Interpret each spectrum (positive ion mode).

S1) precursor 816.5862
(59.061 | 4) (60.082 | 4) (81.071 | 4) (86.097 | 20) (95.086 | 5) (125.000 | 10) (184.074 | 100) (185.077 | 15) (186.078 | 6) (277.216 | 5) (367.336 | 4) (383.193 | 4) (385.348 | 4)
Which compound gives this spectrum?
Fragments: 367.336 C27H43+, 277.216 C18H29O2+, 125.000 C2H6O4P+, 95.086 C7H11+, 86.097 C5H12N+. Level 3: PC O-40:8 | C48H82NO7P | [M+H]+. Observed at 14.3 min.

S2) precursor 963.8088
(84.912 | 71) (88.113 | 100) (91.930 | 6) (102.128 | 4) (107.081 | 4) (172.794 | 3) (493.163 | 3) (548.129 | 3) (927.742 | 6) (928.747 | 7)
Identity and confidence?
The ion is C61H107N2O6+. Another ion of the same compound would help confirm this. Confidence 0.93. Observed at 16.1 min.

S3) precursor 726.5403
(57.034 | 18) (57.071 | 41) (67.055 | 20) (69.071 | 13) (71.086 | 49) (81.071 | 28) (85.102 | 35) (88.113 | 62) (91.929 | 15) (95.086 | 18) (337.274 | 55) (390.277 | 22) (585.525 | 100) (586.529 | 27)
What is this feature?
Main product ions: 585.525 C39H69O3+, 337.274 C21H37O3+, 88.113 C5H14N+, 71.086 C5H11+. The ion is C41H77NO7P+. Likely class: Glycerophospholipids. Confidence 0.96. Observed at 12.9 min.

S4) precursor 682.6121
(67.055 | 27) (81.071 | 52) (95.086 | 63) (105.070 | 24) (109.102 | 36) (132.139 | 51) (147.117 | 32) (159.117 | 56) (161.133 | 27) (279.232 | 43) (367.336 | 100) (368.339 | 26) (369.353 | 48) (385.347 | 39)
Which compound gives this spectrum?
The ion is C45H80NO3+. Likely class: Steroids and steroid derivatives. Confidence 0.98. Observed at 15.8 min.

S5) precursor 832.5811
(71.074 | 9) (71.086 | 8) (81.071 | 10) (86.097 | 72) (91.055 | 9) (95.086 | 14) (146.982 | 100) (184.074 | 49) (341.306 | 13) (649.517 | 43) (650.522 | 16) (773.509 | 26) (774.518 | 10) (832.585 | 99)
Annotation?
Fragment formulas: 773.509 C43H75NaO8P+, 146.982 C2H5NaO4P+, 95.086 C7H11+, 86.097 C5H12N+. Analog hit: PC 36:4 | [M+Na]+ | delta +28.0313 | +C2H4. That gives C46H84NO8P ([M+Na]+). The formula is firmer than the structure. Observed at 12.9 min.

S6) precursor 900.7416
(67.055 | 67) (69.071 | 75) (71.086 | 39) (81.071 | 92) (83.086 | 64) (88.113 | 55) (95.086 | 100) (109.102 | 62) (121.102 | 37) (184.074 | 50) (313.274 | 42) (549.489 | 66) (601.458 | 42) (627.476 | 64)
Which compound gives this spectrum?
Fragments: 95.086 C7H11+, 81.071 C6H9+, 69.071 C5H9+. Lipid: PC 44:1 (C52H102NO8P, [M+H]+). Observed at 15.1 min.

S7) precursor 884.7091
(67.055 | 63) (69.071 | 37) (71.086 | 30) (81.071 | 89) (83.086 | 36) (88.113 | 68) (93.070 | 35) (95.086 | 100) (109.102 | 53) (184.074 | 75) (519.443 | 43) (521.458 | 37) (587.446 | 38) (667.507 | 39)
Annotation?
Fragment formulas: 519.443 C33H59O4+, 109.102 C8H13+, 95.086 C7H11+, 88.113 C5H14N+, 81.071 C6H9+, 67.055 C5H7+. Level 4: C51H99NO8P+. Observed at 15.2 min.

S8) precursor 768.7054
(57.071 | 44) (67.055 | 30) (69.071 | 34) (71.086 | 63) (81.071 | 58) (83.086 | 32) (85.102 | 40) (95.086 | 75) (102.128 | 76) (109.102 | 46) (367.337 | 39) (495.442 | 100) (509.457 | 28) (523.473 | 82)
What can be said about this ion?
The ion is C47H94NO6+. Confidence 0.98. Observed at 16.1 min.

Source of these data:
Organism: Homo sapiens
MS platform: Q-Exactive
Preparation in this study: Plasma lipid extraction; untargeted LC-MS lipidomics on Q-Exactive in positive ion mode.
Method: positive mode LC-MS, Q-Exactive
Material: plasma
Clinical group: normal control
Dataset: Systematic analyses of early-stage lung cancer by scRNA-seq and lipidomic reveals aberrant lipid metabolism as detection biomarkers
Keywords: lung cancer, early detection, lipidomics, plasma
